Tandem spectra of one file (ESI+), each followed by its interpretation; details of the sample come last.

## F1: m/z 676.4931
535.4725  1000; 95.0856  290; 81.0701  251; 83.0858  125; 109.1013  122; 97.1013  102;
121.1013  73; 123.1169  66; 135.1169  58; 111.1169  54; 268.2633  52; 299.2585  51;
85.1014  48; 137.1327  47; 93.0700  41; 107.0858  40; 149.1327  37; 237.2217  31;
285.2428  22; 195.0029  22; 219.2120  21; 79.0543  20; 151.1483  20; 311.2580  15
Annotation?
Fragment formulas: 535.4725 C34H63O4+, 95.0856 C7H11+. Level 3: PE 31:1 | C36H70NO8P | [M+H]+. Sum composition; the individual chains are not resolved. It comes off at 310 s.

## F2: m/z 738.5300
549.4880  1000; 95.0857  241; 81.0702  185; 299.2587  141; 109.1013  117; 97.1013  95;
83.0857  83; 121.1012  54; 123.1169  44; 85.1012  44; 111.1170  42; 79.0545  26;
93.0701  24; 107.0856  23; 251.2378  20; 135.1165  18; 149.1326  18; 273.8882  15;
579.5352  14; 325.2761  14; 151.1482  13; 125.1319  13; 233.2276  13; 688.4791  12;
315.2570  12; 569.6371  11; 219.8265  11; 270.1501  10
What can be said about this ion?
Assigned ions: 549.4880 C35H65O4+, 95.0857 C7H11+. [M+NH4]+ of PG 32:1, C38H73O10P (rule-based lipid annotation). Only the total of carbons and double bonds is known. It comes off at 310 s.

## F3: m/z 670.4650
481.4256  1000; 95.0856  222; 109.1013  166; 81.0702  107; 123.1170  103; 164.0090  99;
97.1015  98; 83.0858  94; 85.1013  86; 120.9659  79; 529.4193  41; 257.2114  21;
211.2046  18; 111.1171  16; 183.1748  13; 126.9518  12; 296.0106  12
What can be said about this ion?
Main product ions: 481.4256 C30H57O4+, 109.1013 C8H13+, 95.0856 C7H11+. Precursor ion composition C35H64N3O9+; no structure assigned. It comes off at 310 s.

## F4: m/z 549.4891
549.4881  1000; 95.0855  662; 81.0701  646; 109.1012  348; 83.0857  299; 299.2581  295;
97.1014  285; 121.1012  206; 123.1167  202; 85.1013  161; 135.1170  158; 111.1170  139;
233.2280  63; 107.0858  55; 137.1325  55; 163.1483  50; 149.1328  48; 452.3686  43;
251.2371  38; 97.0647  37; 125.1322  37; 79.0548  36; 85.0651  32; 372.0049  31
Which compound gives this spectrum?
Fragments: 109.1012 C8H13+, 95.0855 C7H11+, 81.0701 C6H9+. The ion is C35H65O4+. Class: Glycerolipids. It comes off at 310 s.

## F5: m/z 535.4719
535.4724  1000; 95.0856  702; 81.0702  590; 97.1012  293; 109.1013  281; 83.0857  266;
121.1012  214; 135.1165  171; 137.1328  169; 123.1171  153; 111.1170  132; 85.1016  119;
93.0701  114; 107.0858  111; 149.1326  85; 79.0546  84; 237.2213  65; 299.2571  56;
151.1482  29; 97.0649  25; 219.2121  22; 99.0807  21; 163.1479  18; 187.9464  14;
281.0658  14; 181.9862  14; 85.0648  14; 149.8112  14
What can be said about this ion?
Peaks explained: 121.1012 C9H13+, 109.1013 C8H13+, 97.1012 C7H13+, 95.0856 C7H11+, 83.0857 C6H11+, 81.0702 C6H9+. Best ion formula, uncertain: C34H63O4+. It comes off at 311 s.

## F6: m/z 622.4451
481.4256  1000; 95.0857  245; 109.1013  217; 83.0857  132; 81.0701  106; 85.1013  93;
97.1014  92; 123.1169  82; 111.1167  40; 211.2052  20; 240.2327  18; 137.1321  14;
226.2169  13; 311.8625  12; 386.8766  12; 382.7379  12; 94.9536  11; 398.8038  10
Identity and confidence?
Fragments: 481.4256 C30H57O4+, 109.1013 C8H13+, 95.0857 C7H11+, 83.0857 C6H11+. Lipid: PE 27:0 (C32H64NO8P, [M+H]+). Only the total of carbons and double bonds is known. It comes off at 313 s.

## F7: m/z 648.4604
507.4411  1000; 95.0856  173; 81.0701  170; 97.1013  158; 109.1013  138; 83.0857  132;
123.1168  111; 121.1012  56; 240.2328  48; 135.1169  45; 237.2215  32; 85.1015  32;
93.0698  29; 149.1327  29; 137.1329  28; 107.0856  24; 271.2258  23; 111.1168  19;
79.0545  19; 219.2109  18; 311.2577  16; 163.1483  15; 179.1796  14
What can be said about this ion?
Assigned ions: 507.4411 C32H59O4+, 95.0856 C7H11+. Level 3: PE 29:1 | C34H66NO8P | [M+H]+. It comes off at 314 s.

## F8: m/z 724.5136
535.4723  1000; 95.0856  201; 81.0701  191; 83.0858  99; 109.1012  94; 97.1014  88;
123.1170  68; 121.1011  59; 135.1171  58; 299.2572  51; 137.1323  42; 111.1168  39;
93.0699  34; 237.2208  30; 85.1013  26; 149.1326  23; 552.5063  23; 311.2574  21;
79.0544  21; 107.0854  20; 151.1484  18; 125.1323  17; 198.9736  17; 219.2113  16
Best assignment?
Assigned ions: 535.4723 C34H63O4+, 95.0856 C7H11+, 83.0858 C6H11+, 81.0701 C6H9+. Level 3: PG 31:1 | C37H71O10P | [M+NH4]+. It comes off at 314 s.

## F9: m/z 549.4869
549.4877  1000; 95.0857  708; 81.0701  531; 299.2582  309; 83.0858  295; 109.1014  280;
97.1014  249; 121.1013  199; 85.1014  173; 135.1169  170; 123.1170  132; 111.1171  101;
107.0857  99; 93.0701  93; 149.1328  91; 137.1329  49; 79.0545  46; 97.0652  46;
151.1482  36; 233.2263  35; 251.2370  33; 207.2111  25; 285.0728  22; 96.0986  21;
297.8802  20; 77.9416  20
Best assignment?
Fragment formulas: 299.2582 C18H35O3+, 95.0857 C7H11+, 81.0701 C6H9+. Ion C35H65O4+, likely [M+H-H2O]+ of C35H66O5; structure open. Class: Glycerolipids. It comes off at 314 s.

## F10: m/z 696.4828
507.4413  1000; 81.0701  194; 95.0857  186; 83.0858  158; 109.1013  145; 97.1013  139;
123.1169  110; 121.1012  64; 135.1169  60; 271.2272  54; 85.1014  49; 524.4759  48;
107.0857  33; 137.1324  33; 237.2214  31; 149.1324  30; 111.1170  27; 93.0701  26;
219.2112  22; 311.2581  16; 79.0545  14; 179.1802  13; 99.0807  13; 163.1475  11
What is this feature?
Peaks explained: 507.4413 C32H59O4+, 95.0857 C7H11+, 83.0858 C6H11+, 81.0701 C6H9+. PG 29:1, C35H67O10P, [M+NH4]+; phosphatidylglycerol (or its isomer BMP) by its class-specific fragments. It comes off at 315 s.

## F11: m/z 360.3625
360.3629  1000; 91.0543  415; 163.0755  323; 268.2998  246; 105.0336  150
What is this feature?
Assigned ions: 268.2998 C18H38N+, 91.0543 C7H7+. [M]+ of C25H46N: Cetalkonium, CCCCCCCCCCCCCCCC[N+](C)(C)Cc1ccccc1, or an isomer much like it. Class: Benzene and substituted derivatives. It comes off at 315 s.
Structure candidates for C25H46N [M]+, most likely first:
95% Cetalkonium, CCCCCCCCCCCCCCCC[N+](C)(C)Cc1ccccc1
5% other

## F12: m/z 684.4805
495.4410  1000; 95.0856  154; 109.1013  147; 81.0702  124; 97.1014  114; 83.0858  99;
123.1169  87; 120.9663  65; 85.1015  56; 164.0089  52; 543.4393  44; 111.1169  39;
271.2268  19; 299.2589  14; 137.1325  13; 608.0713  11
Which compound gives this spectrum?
Peaks explained: 495.4410 C31H59O4+, 109.1013 C8H13+, 95.0856 C7H11+, 81.0702 C6H9+. Lipid: PG 28:0 (C34H67O10P, [M+NH4]+). Only the total of carbons and double bonds is known. It comes off at 315 s.

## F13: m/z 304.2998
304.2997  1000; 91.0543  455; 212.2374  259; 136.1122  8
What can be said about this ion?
Main product ions: 212.2374 C14H30N+, 91.0543 C7H7+. The ion is C21H38N+. It comes off at 316 s.

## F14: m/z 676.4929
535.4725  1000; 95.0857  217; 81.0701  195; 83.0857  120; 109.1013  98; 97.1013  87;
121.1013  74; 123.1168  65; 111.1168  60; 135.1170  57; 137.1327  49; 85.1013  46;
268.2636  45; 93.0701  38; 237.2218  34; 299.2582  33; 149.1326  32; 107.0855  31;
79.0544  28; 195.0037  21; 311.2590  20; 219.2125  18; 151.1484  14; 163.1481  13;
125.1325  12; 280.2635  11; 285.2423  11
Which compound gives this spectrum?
Peaks explained: 535.4725 C34H63O4+, 95.0857 C7H11+, 81.0701 C6H9+. phosphatidylethanolamine; PE 31:1; C36H70NO8P; [M+H]+. It comes off at 316 s.

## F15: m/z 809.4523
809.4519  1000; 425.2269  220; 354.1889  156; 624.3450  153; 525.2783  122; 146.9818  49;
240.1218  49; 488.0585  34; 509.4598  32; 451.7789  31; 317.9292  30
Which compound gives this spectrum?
No confident match or formula. It comes off at 317 s.

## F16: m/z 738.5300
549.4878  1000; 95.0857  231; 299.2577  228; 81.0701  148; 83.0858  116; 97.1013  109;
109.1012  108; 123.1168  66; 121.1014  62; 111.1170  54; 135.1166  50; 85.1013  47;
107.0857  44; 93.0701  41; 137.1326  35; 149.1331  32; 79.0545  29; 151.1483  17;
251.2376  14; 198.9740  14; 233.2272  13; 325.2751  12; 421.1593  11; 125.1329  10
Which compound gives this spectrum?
Peaks explained: 549.4878 C35H65O4+, 95.0857 C7H11+. Level 3: PG 32:1 | C38H73O10P | [M+NH4]+. It comes off at 317 s.

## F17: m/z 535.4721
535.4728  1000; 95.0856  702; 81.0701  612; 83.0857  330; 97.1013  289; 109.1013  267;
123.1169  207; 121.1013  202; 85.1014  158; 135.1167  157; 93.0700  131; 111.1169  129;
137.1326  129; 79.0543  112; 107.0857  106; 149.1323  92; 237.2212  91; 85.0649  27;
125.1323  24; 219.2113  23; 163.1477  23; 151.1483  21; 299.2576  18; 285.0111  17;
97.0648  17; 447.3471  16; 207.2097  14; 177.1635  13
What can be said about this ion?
Main product ions: 123.1169 C9H15+, 109.1013 C8H13+, 97.1013 C7H13+, 95.0856 C7H11+, 83.0857 C6H11+, 81.0701 C6H9+. The ion is C34H63O4+. Class: Glycerolipids. It comes off at 317 s.

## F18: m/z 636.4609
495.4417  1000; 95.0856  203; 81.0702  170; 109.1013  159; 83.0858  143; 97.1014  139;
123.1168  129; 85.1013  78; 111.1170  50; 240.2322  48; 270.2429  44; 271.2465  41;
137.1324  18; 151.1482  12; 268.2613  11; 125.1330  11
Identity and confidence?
Assigned ions: 495.4417 C31H59O4+, 95.0856 C7H11+. Fragments are those of a phosphatidylethanolamine. Mass fits PE 28:0, C33H66NO8P, as [M+H]+. Only the total of carbons and double bonds is known. It comes off at 319 s.

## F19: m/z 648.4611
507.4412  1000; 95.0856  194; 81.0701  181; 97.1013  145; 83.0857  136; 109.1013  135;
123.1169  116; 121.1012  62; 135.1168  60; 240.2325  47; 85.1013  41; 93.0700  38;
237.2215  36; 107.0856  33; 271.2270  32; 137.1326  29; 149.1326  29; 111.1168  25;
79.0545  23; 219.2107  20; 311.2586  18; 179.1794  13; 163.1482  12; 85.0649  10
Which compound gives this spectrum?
Fragments: 507.4412 C32H59O4+, 95.0856 C7H11+, 81.0701 C6H9+. Lipid: PE 29:1 (C34H66NO8P, [M+H]+). It comes off at 320 s.

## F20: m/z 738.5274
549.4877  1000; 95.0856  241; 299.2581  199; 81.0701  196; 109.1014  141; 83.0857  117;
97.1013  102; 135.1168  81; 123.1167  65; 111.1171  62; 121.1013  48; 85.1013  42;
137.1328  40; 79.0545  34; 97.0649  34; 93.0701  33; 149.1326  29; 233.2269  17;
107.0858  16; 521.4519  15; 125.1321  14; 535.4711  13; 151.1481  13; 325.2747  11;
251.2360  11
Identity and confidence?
Fragment formulas: 549.4877 C35H65O4+, 299.2581 C18H35O3+, 95.0856 C7H11+, 81.0701 C6H9+. [M+NH4]+ of PG 32:1, C38H73O10P (rule-based lipid annotation). It comes off at 321 s.

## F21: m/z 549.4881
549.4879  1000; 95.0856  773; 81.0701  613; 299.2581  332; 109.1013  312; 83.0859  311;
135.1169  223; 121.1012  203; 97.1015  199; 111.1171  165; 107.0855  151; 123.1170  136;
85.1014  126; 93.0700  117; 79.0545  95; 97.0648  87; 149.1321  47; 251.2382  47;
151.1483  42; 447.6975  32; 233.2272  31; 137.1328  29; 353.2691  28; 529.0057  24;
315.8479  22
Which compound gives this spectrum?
The ion is C35H65O4+. Class: Glycerolipids. It comes off at 322 s.

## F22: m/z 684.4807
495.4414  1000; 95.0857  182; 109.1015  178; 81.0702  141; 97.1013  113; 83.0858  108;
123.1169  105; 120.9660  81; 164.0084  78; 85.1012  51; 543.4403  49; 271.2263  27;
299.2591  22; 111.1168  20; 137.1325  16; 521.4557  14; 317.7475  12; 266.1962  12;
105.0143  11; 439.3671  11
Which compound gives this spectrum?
Assigned ions: 495.4414 C31H59O4+, 109.1015 C8H13+, 97.1013 C7H13+, 95.0857 C7H11+, 83.0858 C6H11+, 81.0702 C6H9+. Lipid: PG 28:0 (C34H67O10P, [M+NH4]+). Only the total of carbons and double bonds is known. It comes off at 323 s.

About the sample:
Species: Bacillus cereus
Mass spectrometer: Q Exactive
Preparation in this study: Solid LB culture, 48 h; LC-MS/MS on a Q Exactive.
Strain: AH187
Medium: LB agar
Genotype: eps mutant
Time: 48 h
Title: Baccereus
Tags: Bacillus cereus mutants
